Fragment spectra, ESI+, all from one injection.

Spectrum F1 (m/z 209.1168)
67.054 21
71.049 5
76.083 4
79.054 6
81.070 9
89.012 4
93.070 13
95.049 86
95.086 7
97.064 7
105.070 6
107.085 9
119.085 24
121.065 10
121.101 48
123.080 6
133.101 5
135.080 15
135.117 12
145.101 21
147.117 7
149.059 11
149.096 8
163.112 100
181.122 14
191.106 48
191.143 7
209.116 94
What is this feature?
The ion is C12H17O3+. Elutes at 658 s.

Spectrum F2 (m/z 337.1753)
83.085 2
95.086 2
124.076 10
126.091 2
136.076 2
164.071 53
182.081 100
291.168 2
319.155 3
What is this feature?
The ion is C17H25N2O5+. Another ion of the same compound would help confirm this. Elutes at 666 s.

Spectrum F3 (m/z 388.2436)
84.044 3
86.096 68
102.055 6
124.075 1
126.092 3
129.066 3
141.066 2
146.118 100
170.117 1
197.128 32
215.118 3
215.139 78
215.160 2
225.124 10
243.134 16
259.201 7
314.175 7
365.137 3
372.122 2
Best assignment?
Ion C18H34N3O6+, likely [M+H]+ of C18H33N3O6; structure open. Likely class: Polypeptides. Elutes at 649 s.

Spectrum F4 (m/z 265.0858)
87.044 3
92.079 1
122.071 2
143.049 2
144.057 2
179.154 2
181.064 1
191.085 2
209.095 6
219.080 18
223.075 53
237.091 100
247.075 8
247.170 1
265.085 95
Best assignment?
The ion is C17H13O3+. Likely class: Naphthalenes. Elutes at 653 s.

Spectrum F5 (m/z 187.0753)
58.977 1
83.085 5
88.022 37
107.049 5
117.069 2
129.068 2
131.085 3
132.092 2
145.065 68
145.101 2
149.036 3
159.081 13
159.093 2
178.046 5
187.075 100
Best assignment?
Fragments: 159.081 C11H11O+, 145.065 C10H9O+. The ion is C12H11O2+. Elutes at 648 s.

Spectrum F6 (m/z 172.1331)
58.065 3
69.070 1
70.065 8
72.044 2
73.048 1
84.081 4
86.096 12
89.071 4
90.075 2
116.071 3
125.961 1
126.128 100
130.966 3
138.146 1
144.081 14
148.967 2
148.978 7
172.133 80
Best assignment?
Ion C9H18NO2+, likely [M+H]+ of C9H17NO2; structure open. Likely class: Carboxylic acids and derivatives. Elutes at 657 s.
Ranked candidates for C9H17NO2 [M+H]+: 2-(cyclopropylamino)-4-methylpentanoic acid, CC(C)CC(NC1CC1)C(=O)O: 0.07; 4-methyl-2-(prop-2-enylamino)pentanoic acid, C=CCNC(CC(C)C)C(=O)O: 0.07; 3-methyl-2-(prop-2-enylamino)pentanoic acid, C=CCNC(C(=O)O)C(C)CC: 0.06; 2-(cyclopropylamino)-3-methylpentanoic acid, CCC(C)C(NC1CC1)C(=O)O: 0.05; not listed: 0.75

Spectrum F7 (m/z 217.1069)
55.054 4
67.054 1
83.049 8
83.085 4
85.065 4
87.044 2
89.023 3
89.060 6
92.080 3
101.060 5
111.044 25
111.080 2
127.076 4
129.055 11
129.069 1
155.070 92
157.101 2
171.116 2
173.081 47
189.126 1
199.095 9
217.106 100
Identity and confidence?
The ion is C10H17O5+. Elutes at 658 s.

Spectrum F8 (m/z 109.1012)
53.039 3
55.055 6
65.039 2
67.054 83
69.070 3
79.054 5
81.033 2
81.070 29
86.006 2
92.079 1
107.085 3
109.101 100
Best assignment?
The ion is C8H13+. Elutes at 655 s.

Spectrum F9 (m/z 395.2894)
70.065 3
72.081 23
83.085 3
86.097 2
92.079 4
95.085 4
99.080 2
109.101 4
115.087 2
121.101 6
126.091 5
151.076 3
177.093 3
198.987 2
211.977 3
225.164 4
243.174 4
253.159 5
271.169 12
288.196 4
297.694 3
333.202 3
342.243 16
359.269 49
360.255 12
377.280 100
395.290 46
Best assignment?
Ion C22H39N2O4+, likely [M+H]+ of C22H38N2O4; structure open. Elutes at 648 s.

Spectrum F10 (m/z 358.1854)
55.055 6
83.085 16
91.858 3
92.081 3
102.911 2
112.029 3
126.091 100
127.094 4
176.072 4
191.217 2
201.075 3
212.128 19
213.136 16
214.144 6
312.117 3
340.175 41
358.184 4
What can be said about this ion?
Main product ions: 340.175 C17H26NO6+, 126.091 C7H12NO+. The ion is best explained as C17H28NO7+. Elutes at 648 s.

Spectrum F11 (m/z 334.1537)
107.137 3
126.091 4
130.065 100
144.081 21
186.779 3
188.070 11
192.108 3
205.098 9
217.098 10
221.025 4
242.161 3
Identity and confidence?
Assigned ions: 217.098 C12H13N2O2+, 188.070 C11H10NO2+, 144.081 C10H10N+, 130.065 C9H8N+. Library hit: O=C(O)C(Cc1c[nH]c2ccccc12)NCc1c[nH]c2ccccc12; C20H19N3O2; [M+H]+. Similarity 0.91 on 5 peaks. Elutes at 663 s.

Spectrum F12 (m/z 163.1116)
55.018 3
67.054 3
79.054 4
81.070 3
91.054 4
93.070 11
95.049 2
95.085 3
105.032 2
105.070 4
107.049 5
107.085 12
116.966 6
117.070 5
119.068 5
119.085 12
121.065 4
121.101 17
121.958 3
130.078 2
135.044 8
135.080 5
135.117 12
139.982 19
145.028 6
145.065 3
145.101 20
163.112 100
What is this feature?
The ion is C11H15O+. Elutes at 659 s.

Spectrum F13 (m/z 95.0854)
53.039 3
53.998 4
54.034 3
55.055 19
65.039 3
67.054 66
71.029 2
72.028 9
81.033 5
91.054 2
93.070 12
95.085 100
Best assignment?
Main product ions: 67.054 C5H7+, 65.039 C5H5+, 55.055 C4H7+, 53.039 C4H5+. The ion is C7H11+. Elutes at 660 s.

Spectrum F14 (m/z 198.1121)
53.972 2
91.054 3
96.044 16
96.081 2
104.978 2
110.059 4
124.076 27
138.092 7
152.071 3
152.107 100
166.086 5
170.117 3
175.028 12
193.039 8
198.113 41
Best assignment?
Ion formula probably C10H16NO3+. Elutes at 665 s.

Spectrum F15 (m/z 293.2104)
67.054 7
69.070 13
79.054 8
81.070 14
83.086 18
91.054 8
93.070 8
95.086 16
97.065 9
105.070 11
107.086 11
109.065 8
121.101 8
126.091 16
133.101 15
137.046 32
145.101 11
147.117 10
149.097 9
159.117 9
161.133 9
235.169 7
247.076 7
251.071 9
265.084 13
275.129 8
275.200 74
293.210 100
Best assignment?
Peaks explained: 275.200 C18H27O2+, 83.086 C6H11+. The ion is C18H29O3+. Elutes at 650 s.

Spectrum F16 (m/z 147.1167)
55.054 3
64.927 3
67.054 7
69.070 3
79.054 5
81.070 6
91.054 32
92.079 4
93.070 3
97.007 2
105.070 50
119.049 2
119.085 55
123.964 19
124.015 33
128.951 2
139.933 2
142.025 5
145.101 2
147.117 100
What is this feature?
The ion is C11H15+. May be an in-source fragment. Elutes at 663 s.

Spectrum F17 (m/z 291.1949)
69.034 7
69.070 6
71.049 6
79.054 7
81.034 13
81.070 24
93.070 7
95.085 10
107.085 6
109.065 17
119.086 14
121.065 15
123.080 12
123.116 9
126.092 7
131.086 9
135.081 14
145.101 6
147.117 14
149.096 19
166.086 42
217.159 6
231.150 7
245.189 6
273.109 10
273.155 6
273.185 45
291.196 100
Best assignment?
Main product ions: 273.185 C18H25O2+, 149.096 C10H13O+, 109.065 C7H9O+, 81.070 C6H9+. The ion is C18H27O3+. Elutes at 666 s.

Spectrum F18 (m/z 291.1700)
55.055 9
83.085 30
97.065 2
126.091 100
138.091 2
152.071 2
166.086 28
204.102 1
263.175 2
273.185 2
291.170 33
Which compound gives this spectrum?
Ion formula probably C16H23N2O3+. Elutes at 651 s.

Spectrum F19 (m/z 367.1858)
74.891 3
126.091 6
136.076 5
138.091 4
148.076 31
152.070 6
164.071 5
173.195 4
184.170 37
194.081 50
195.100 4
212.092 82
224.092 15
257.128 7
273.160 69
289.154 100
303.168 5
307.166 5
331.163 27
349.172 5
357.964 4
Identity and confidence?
Ion formula probably C18H27N2O6+. Elutes at 668 s.

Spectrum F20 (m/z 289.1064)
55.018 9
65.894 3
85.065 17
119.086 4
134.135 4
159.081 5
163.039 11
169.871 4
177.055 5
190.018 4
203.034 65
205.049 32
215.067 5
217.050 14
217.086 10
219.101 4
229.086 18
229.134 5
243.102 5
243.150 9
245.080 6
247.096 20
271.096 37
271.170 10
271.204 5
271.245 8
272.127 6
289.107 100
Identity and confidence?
Main product ions: 271.096 C16H15O4+, 203.034 C11H7O4+. The ion is C16H17O5+. Likely class: Coumarins and derivatives. Elutes at 660 s.

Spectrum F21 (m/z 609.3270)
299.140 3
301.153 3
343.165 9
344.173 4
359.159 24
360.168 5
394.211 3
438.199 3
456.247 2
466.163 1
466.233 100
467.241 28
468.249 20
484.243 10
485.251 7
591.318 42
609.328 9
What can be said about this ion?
Ion C33H45N4O7+, likely [M+H]+ of C33H44N4O7; structure open. Likely class: Tetrapyrroles and derivatives. Elutes at 661 s.

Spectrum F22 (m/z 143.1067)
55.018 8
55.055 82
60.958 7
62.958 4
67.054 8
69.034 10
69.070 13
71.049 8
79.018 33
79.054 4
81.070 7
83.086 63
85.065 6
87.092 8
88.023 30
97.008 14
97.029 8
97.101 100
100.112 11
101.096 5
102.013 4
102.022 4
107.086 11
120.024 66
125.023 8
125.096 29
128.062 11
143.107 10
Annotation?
Ion C8H15O2+, likely [M+H]+ of C8H14O2; structure open. Likely class: Lactones. Elutes at 667 s.
Ranked candidates for C8H14O2 [M+H]+: CCCC1CCCC(=O)O1: 0.19; Cyclohexylacetic acid, O=C(O)CC1CCCCC1: 0.11; gamma-Octanolactone, CCCCC1CCC(=O)O1: 0.05; 4,7-dimethyloxepan-2-one, CC1CCC(C)OC(=O)C1: 0.05; not listed: 0.60

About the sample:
Organism or sample type: Homo sapiens
Treatment: omnivore diet
Material: stool
Extract: lyophilized
Method: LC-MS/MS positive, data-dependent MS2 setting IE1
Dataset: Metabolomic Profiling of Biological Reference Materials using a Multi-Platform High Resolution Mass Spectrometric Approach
